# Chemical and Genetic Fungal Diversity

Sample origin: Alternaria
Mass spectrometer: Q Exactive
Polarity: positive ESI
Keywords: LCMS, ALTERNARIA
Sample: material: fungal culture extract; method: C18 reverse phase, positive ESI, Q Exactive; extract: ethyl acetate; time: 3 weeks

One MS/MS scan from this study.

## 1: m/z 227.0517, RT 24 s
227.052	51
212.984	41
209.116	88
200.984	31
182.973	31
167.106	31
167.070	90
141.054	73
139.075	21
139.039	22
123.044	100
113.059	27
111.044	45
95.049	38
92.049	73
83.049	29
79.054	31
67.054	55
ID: Ion formula C8H12NaO6+; adduct and structure open. Another ion of the same compound would help confirm this. (p = 0.98).
Peak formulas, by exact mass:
67.054 C5H7+
79.054 C6H7+
83.049 C5H7O+
95.049 C6H7O+
111.044 C6H7O2+
113.059 C6H9O2+
123.044 C7H7O2+
139.039 C7H7O3+ (CH5NaO3 lost)
141.054 C7H9O3+ (CH3NaO3 lost)
227.052 C8H12NaO6+ precursor
